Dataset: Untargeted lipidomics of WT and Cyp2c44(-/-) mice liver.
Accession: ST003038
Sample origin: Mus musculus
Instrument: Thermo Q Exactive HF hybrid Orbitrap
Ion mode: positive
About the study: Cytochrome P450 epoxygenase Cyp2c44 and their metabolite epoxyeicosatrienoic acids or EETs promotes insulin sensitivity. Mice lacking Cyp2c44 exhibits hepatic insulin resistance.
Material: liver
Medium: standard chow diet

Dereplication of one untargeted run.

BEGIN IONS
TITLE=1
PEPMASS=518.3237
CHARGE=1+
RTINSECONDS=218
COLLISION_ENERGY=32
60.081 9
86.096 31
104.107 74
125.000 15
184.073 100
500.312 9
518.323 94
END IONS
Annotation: Level 3: LPC 18:3 | C26H48NO7P | [M+H]+.
Peak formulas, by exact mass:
- m/z 60.081 C3H10N+
- m/z 86.096 C5H12N+
- m/z 104.107 C5H14NO+
- m/z 125.000 C2H6O4P+
- m/z 184.073 C5H15NO4P+
- m/z 500.312 C26H47NO6P+
- m/z 518.323 C26H49NO7P+ (precursor)

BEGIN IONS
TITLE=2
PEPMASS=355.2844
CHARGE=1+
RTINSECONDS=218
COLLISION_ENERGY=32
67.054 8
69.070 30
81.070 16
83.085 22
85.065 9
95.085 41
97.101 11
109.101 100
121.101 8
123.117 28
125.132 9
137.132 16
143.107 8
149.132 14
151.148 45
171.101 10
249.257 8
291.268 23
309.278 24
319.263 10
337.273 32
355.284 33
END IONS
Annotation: The ion is C21H39O4+.
Peak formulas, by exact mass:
- m/z 67.054 C5H7+
- m/z 69.070 C5H9+
- m/z 81.070 C6H9+
- m/z 83.085 C6H11+
- m/z 85.065 C5H9O+
- m/z 95.085 C7H11+
- m/z 97.101 C7H13+
- m/z 109.101 C8H13+
- m/z 125.132 C9H17+
- m/z 137.132 C10H17+
- m/z 143.107 C8H15O2+
- m/z 149.132 C11H17+
- m/z 151.148 C11H19+
- m/z 171.101 C9H15O3+
- m/z 249.257 C18H33+
- m/z 291.268 C20H35O+
- m/z 309.278 C20H37O2+
- m/z 319.263 C21H35O2+
- m/z 337.273 C21H37O3+
- m/z 355.284 C21H39O4+ (precursor)

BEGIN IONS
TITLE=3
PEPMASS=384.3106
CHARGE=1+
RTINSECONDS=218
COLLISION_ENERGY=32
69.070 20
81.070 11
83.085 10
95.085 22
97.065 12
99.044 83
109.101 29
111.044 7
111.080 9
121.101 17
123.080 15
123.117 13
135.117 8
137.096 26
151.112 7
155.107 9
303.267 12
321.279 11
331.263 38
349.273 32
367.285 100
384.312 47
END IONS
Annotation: The ion is C22H42NO4+.
Peak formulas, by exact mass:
- m/z 69.070 C5H9+
- m/z 81.070 C6H9+
- m/z 83.085 C6H11+
- m/z 95.085 C7H11+
- m/z 97.065 C6H9O+
- m/z 99.044 C5H7O2+
- m/z 109.101 C8H13+
- m/z 111.044 C6H7O2+
- m/z 111.080 C7H11O+
- m/z 135.117 C10H15+
- m/z 137.096 C9H13O+
- m/z 151.112 C10H15O+
- m/z 155.107 C9H15O2+
- m/z 303.267 C21H35O+
- m/z 321.279 C21H37O2+
- m/z 331.263 C22H35O2+
- m/z 349.273 C22H37O3+
- m/z 367.285 C22H39O4+
- m/z 384.312 C22H42NO4+ (precursor)

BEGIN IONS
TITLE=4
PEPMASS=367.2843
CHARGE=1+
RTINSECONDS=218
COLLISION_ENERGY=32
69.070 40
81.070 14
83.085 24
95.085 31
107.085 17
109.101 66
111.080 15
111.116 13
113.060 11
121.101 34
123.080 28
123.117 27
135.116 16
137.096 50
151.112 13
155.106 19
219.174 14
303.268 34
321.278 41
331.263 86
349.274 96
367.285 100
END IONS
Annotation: The ion is C22H39O4+.
Peak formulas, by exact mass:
- m/z 69.070 C5H9+
- m/z 81.070 C6H9+
- m/z 83.085 C6H11+
- m/z 95.085 C7H11+
- m/z 107.085 C8H11+
- m/z 109.101 C8H13+
- m/z 111.080 C7H11O+
- m/z 111.116 C8H15+
- m/z 113.060 C6H9O2+
- m/z 135.116 C10H15+
- m/z 137.096 C9H13O+
- m/z 151.112 C10H15O+
- m/z 155.106 C9H15O2+
- m/z 219.174 C15H23O+
- m/z 303.268 C21H35O+
- m/z 321.278 C21H37O2+
- m/z 331.263 C22H35O2+
- m/z 349.274 C22H37O3+
- m/z 367.285 C22H39O4+ (precursor)

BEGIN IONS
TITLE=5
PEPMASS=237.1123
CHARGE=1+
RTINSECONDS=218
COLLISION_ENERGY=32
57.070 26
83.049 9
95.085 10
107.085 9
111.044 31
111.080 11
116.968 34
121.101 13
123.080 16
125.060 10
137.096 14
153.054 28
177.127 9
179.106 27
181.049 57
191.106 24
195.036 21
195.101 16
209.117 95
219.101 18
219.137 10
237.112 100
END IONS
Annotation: The ion is C13H17O4+.
Peak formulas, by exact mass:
- m/z 57.070 C4H9+
- m/z 83.049 C5H7O+
- m/z 95.085 C7H11+
- m/z 107.085 C8H11+
- m/z 111.044 C6H7O2+
- m/z 111.080 C7H11O+
- m/z 125.060 C7H9O2+
- m/z 137.096 C9H13O+
- m/z 153.054 C8H9O3+
- m/z 179.106 C11H15O2+
- m/z 181.049 C9H9O4+
- m/z 191.106 C12H15O2+
- m/z 195.101 C11H15O3+
- m/z 209.117 C12H17O3+
- m/z 219.101 C13H15O3+
- m/z 237.112 C13H17O4+ (precursor)
